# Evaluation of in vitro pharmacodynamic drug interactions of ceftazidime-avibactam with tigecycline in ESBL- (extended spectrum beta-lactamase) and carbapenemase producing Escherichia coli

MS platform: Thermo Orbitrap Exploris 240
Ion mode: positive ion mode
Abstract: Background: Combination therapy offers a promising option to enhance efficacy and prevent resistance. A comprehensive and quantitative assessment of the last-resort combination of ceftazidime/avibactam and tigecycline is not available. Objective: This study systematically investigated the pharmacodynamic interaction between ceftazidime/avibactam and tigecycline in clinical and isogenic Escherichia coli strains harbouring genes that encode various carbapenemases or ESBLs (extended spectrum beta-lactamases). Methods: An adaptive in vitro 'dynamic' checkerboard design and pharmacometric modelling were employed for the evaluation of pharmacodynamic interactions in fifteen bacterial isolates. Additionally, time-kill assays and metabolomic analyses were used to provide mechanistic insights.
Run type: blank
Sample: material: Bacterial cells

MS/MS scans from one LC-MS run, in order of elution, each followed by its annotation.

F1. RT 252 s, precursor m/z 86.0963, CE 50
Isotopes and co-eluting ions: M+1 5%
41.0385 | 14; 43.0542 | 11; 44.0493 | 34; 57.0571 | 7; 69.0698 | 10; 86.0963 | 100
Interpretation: Composition C5H12N+; not identified further. May be an in-source fragment. Estimated probability 1.00.
Fragment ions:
86.0963 = C5H12N+ precursor
69.0698 = C5H9+ loss of NH3
44.0493 = C2H6N+ loss of C3H6
43.0542 = C3H7+ loss of C2H5N
41.0385 = C3H5+ loss of C2H7N

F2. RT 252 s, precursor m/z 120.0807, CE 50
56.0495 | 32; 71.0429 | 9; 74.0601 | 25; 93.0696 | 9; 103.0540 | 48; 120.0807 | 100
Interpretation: Composition C8H10N+; not identified further. Estimated probability 0.97.
Fragment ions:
120.0807 = C8H10N+ precursor
103.0540 = C8H7+ loss of NH3
93.0696 = C7H9+ loss of HCN
56.0495 = C3H6N+ loss of C5H4

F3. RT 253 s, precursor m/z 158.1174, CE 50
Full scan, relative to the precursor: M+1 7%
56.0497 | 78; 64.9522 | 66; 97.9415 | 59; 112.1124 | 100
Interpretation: Composition C8H16NO2+; not identified further. Class: Carboxylic acids and derivatives. Estimated probability 0.99.
Fragment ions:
112.1124 = C7H14N+ loss of CH2O2
56.0497 = C3H6N+ loss of C5H10O2

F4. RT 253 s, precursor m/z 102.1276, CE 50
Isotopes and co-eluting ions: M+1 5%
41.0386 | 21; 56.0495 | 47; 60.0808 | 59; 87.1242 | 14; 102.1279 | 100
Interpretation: Composition C6H16N+; not identified further. Class: Organonitrogen compounds. Estimated probability 1.00.
Fragment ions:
102.1279 = C6H16N+ precursor
60.0808 = C3H10N+ loss of C3H6
41.0386 = C3H5+ loss of C3H11N

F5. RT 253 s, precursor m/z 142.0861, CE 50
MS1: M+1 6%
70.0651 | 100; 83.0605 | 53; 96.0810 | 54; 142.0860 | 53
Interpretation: Composition C7H12NO2+; not identified further. Estimated probability 0.99.
Fragment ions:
142.0860 = C7H12NO2+ precursor
96.0810 = C6H10N+ loss of CH2O2
70.0651 = C4H8N+ loss of C3H4O2

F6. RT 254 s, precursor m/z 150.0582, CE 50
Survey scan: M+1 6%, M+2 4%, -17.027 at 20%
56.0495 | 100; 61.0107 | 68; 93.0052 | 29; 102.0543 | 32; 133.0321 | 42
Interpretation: C5H12NO2S+; most likely C5H11NO2S as [M+H]+. No structure assigned. Estimated probability 0.78.
Fragment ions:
133.0321 = C5H9O2S+ loss of NH3
102.0543 = C4H8NO2+ loss of CH4S
61.0107 = C2H5S+ loss of C3H7NO2
56.0495 = C3H6N+ loss of C2H6O2S
Structure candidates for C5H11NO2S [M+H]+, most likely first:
Methionine, CSCCC(N)C(=O)O 32%
not listed 68%

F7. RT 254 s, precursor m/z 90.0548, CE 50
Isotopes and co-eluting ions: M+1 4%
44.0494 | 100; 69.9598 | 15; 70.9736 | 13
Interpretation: Composition C3H8NO2+; not identified further. Estimated probability 1.00.
Fragment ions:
44.0494 = C2H6N+ loss of CH2O2
Structure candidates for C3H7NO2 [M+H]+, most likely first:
Alanine, CC(N)C(=O)O 26%
Sarcosine, CNCC(=O)O 3%
not listed 71%

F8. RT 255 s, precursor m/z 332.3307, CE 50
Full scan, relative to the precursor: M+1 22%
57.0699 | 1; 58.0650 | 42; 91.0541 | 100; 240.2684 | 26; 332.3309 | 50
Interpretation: [M]+ of C23H42N: Benzyl-dimethyl-tetradecylammonium, CCCCCCCCCCCCCC[N+](C)(C)Cc1ccccc1, or an isomer much like it. Class: Benzene and substituted derivatives. Estimated probability 0.97.
Fragment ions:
332.3309 = C23H42N+ precursor
240.2684 = C16H34N+ loss of C7H8
91.0541 = C7H7+
58.0650 = C3H8N+
Structure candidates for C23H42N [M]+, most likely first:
Benzyl-dimethyl-tetradecylammonium, CCCCCCCCCCCCCC[N+](C)(C)Cc1ccccc1 97%
not listed 3%

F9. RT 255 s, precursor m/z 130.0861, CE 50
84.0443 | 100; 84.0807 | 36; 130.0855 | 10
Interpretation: C6H12NO2+; most likely C6H11NO2 as [M+H]+. No structure assigned. Class: Carboxylic acids and derivatives. Estimated probability 0.94.
Fragment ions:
130.0855 = C6H12NO2+ precursor
84.0807 = C5H10N+ loss of CH2O2
84.0443 = C4H6NO+ loss of C2H6O
Structure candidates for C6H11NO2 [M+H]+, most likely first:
Pipecolic acid, O=C(O)C1CCCCN1 13%
not listed 87%

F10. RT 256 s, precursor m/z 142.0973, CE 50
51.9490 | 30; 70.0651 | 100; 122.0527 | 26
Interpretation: Composition C6H12N3O+; not identified further. Estimated probability 0.92.
Fragment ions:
70.0651 = C4H8N+ loss of C2H4N2O

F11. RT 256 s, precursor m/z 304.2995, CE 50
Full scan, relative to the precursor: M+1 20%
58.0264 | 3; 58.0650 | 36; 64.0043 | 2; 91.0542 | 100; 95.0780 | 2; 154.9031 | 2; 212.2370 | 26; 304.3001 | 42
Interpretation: Composition C21H38N+; not identified further. Class: Benzene and substituted derivatives. Estimated probability 1.00.
Fragment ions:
304.3001 = C21H38N+ precursor
212.2370 = C14H30N+ loss of C7H8
91.0542 = C7H7+
58.0650 = C3H8N+

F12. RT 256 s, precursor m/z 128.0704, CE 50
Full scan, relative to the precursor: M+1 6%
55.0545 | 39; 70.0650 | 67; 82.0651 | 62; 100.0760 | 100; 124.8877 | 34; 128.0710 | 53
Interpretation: C6H10NO2+; most likely C6H9NO2 as [M+H]+. No structure assigned. Estimated probability 0.73.
Fragment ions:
128.0710 = C6H10NO2+ precursor
100.0760 = C5H10NO+ loss of CO
82.0651 = C5H8N+ loss of CH2O2
70.0650 = C4H8N+ loss of C2H2O2
55.0545 = C4H7+ loss of C2H3NO2

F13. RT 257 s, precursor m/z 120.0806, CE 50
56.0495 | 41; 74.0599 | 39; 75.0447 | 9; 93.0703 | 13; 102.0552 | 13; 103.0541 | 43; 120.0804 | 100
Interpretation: Composition C8H10N+; not identified further. Estimated probability 1.00.
Fragment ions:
120.0804 = C8H10N+ precursor
103.0541 = C8H7+ loss of NH3
93.0703 = C7H9+ loss of HCN
56.0495 = C3H6N+ loss of C5H4

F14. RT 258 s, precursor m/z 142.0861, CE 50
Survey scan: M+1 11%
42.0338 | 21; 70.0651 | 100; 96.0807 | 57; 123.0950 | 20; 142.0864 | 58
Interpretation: Composition C7H12NO2+; not identified further. Estimated probability 1.00.
Fragment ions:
142.0864 = C7H12NO2+ precursor
96.0807 = C6H10N+ loss of CH2O2
70.0651 = C4H8N+ loss of C3H4O2
42.0338 = C2H4N+ loss of C5H8O2

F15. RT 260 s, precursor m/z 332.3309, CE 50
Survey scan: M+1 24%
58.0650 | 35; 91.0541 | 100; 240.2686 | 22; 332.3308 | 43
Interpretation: [M]+ of C23H42N: Benzyl-dimethyl-tetradecylammonium, CCCCCCCCCCCCCC[N+](C)(C)Cc1ccccc1, or an isomer much like it. Class: Benzene and substituted derivatives. Estimated probability 0.97.
Fragment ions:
332.3308 = C23H42N+ precursor
240.2686 = C16H34N+ loss of C7H8
91.0541 = C7H7+
58.0650 = C3H8N+
Structure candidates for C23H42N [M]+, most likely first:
Benzyl-dimethyl-tetradecylammonium, CCCCCCCCCCCCCC[N+](C)(C)Cc1ccccc1 97%
not listed 3%

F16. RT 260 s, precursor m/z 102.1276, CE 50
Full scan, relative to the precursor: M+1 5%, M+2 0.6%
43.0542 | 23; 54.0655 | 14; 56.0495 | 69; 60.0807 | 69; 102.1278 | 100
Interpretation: Composition C6H16N+; not identified further. Class: Organonitrogen compounds. Estimated probability 1.00.
Fragment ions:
102.1278 = C6H16N+ precursor
60.0807 = C3H10N+ loss of C3H6
43.0542 = C3H7+ loss of C3H9N

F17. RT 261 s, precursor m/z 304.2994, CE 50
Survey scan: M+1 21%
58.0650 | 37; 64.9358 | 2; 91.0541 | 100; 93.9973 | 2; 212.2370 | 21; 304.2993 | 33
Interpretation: Composition C21H38N+; not identified further. Class: Benzene and substituted derivatives. Estimated probability 1.00.
Fragment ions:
304.2993 = C21H38N+ precursor
212.2370 = C14H30N+ loss of C7H8
91.0541 = C7H7+
58.0650 = C3H8N+

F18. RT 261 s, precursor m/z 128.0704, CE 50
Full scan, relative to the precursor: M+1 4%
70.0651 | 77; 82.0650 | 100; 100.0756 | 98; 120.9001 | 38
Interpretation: Composition C6H10NO2+; not identified further. Estimated probability 1.00.
Fragment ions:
100.0756 = C5H10NO+ loss of CO
82.0650 = C5H8N+ loss of CH2O2
70.0651 = C4H8N+ loss of C2H2O2

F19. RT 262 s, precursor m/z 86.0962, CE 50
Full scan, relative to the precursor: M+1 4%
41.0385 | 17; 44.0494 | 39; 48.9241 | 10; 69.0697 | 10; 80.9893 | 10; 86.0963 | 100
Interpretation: Composition C5H12N+; not identified further. May be an in-source fragment. Estimated probability 1.00.
Fragment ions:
86.0963 = C5H12N+ precursor
69.0697 = C5H9+ loss of NH3
44.0494 = C2H6N+ loss of C3H6
41.0385 = C3H5+ loss of C2H7N

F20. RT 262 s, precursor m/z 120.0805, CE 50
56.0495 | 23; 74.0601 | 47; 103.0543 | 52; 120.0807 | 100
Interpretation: Composition C8H10N+; not identified further. Estimated probability 0.98.
Fragment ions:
120.0807 = C8H10N+ precursor
103.0543 = C8H7+ loss of NH3
56.0495 = C3H6N+ loss of C5H4

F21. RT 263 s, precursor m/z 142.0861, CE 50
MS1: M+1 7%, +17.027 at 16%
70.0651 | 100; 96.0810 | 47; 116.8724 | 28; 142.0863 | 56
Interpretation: Composition C7H12NO2+; not identified further. Estimated probability 0.99.
Fragment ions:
142.0863 = C7H12NO2+ precursor
96.0810 = C6H10N+ loss of CH2O2
70.0651 = C4H8N+ loss of C3H4O2

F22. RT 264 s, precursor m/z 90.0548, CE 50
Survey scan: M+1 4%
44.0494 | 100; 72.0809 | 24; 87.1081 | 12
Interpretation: Composition C3H8NO2+; not identified further. Estimated probability 1.00.
Fragment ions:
44.0494 = C2H6N+ loss of CH2O2
Structure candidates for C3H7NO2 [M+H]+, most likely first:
Alanine, CC(N)C(=O)O 26%
Sarcosine, CNCC(=O)O 4%
beta-Alanine, NCCC(=O)O 3%
not listed 67%

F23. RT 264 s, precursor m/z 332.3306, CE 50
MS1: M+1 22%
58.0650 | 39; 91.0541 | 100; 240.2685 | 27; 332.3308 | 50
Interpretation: [M]+ of C23H42N: Benzyl-dimethyl-tetradecylammonium, CCCCCCCCCCCCCC[N+](C)(C)Cc1ccccc1, or an isomer much like it. Class: Benzene and substituted derivatives. Estimated probability 0.97.
Fragment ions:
332.3308 = C23H42N+ precursor
240.2685 = C16H34N+ loss of C7H8
91.0541 = C7H7+
58.0650 = C3H8N+
Structure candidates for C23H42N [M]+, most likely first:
Benzyl-dimethyl-tetradecylammonium, CCCCCCCCCCCCCC[N+](C)(C)Cc1ccccc1 97%
not listed 3%

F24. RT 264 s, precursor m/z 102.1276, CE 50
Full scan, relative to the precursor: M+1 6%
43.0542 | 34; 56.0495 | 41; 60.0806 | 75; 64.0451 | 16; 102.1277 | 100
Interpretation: Composition C6H16N+; not identified further. Class: Organonitrogen compounds. Estimated probability 1.00.
Fragment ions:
102.1277 = C6H16N+ precursor
60.0806 = C3H10N+ loss of C3H6
43.0542 = C3H7+ loss of C3H9N

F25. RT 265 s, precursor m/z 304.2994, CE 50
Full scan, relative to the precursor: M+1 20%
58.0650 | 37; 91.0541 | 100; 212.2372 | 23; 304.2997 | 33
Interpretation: [M]+ of C21H38N: Benzododecinium, CCCCCCCCCCCC[N+](C)(C)Cc1ccccc1, or an isomer much like it. Class: Benzene and substituted derivatives. Estimated probability 0.97.
Fragment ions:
304.2997 = C21H38N+ precursor
212.2372 = C14H30N+ loss of C7H8
91.0541 = C7H7+
58.0650 = C3H8N+
Structure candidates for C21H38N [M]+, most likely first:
Benzododecinium, CCCCCCCCCCCC[N+](C)(C)Cc1ccccc1 97%
not listed 3%

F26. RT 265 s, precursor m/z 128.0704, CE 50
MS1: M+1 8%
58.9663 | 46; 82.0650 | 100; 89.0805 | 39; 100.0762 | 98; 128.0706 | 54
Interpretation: Composition C6H10NO2+; not identified further. Estimated probability 0.99.
Fragment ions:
128.0706 = C6H10NO2+ precursor
100.0762 = C5H10NO+ loss of CO
82.0650 = C5H8N+ loss of CH2O2

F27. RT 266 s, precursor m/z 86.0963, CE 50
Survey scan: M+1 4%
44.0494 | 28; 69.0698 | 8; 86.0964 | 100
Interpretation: Composition C5H12N+; not identified further. May be an in-source fragment. Estimated probability 1.00.
Fragment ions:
86.0964 = C5H12N+ precursor
69.0698 = C5H9+ loss of NH3
44.0494 = C2H6N+ loss of C3H6

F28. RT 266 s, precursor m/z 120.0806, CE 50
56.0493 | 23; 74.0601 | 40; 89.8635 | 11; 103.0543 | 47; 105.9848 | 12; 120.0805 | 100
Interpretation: Composition C8H10N+; not identified further. Estimated probability 0.95.
Fragment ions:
120.0805 = C8H10N+ precursor
103.0543 = C8H7+ loss of NH3
56.0493 = C3H6N+ loss of C5H4

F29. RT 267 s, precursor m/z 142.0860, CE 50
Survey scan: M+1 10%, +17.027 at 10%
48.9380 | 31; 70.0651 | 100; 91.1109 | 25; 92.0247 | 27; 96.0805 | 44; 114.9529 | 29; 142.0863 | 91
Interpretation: Composition C7H12NO2+; not identified further. Estimated probability 0.99.
Fragment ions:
142.0863 = C7H12NO2+ precursor
96.0805 = C6H10N+ loss of CH2O2
70.0651 = C4H8N+ loss of C3H4O2

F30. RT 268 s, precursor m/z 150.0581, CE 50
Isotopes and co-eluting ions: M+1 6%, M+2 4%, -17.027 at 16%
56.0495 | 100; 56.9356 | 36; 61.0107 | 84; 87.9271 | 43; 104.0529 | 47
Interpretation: C5H12NO2S+; most likely C5H11NO2S as [M+H]+. No structure assigned. Estimated probability 0.81.
Fragment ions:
104.0529 = C4H10NS+ loss of CH2O2
61.0107 = C2H5S+ loss of C3H7NO2
56.0495 = C3H6N+ loss of C2H6O2S
Structure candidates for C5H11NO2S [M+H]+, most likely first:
Methionine, CSCCC(N)C(=O)O 32%
not listed 68%

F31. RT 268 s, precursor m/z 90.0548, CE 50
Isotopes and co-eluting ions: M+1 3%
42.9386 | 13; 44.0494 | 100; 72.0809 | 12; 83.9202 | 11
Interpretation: C3H8NO2+; most likely C3H7NO2 as [M+H]+. No structure assigned. Class: Carboxylic acids and derivatives. Estimated probability 1.00.
Fragment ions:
44.0494 = C2H6N+ loss of CH2O2
Structure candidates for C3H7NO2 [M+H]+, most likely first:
Alanine, CC(N)C(=O)O 22%
Sarcosine, CNCC(=O)O 6%
not listed 72%

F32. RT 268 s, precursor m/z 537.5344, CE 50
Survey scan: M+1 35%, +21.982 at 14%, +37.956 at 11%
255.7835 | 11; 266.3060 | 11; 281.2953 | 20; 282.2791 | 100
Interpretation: Composition C34H69N2O2+; not identified further. Estimated probability 0.98.
Fragment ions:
282.2791 = C18H36NO+
281.2953 = C18H37N2+
Structure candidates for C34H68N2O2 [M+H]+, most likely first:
N-[2-(hexadecanoylamino)ethyl]hexadecanamide, CCCCCCCCCCCCCCCC(=O)NCCNC(=O)CCCCCCCCCCCCCCC 35%
2-hexyl-N-[2-(2-hexyldecanoylamino)ethyl]decanamide, CCCCCCCCC(CCCCCC)C(=O)NCCNC(=O)C(CCCCCC)CCCCCCCC 5%
not listed 60%

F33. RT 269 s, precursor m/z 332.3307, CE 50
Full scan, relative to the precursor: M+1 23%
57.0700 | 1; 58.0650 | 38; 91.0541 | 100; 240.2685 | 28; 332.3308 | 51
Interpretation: [M]+ of C23H42N: Benzyl-dimethyl-tetradecylammonium, CCCCCCCCCCCCCC[N+](C)(C)Cc1ccccc1, or an isomer much like it. Class: Benzene and substituted derivatives. Estimated probability 0.97.
Fragment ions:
332.3308 = C23H42N+ precursor
240.2685 = C16H34N+ loss of C7H8
91.0541 = C7H7+
58.0650 = C3H8N+
Structure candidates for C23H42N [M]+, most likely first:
Benzyl-dimethyl-tetradecylammonium, CCCCCCCCCCCCCC[N+](C)(C)Cc1ccccc1 97%
not listed 3%

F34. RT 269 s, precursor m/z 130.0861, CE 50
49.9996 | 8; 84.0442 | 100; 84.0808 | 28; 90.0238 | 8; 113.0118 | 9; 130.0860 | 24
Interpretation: Composition C6H12NO2+; not identified further. Estimated probability 1.00.
Fragment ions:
130.0860 = C6H12NO2+ precursor
84.0808 = C5H10N+ loss of CH2O2
84.0442 = C4H6NO+ loss of C2H6O

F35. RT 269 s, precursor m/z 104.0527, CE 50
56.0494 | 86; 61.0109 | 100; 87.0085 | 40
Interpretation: C4H10NS+; most likely C4H9NS as [M+H]+. No structure assigned. Estimated probability 0.90.
Fragment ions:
61.0109 = C2H5S+ loss of C2H5N
56.0494 = C3H6N+ loss of CH4S

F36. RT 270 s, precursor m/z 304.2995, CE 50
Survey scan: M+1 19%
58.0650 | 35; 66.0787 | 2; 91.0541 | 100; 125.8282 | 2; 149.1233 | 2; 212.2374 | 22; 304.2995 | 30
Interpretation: Composition C21H38N+; not identified further. Class: Benzene and substituted derivatives. Estimated probability 1.00.
Fragment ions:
304.2995 = C21H38N+ precursor
212.2374 = C14H30N+ loss of C7H8
91.0541 = C7H7+
58.0650 = C3H8N+

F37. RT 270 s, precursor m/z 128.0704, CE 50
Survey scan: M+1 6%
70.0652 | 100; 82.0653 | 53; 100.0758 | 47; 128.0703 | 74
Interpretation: Composition C6H10NO2+; not identified further. Estimated probability 0.99.
Fragment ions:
128.0703 = C6H10NO2+ precursor
100.0758 = C5H10NO+ loss of CO
82.0653 = C5H8N+ loss of CH2O2
70.0652 = C4H8N+ loss of C2H2O2
Structure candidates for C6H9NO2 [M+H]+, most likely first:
5,6,7,7a-tetrahydro-3H-pyrrolo[1,2-c][1,3]oxazol-1-one, O=C1OCN2CCCC12 21%
not listed 79%

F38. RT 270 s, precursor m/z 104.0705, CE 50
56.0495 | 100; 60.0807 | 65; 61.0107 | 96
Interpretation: C4H10NO2+; most likely C4H9NO2 as [M+H]+. No structure assigned. Estimated probability 0.98.
Fragment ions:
60.0807 = C3H10N+ loss of CO2
56.0495 = C3H6N+ loss of CH4O2
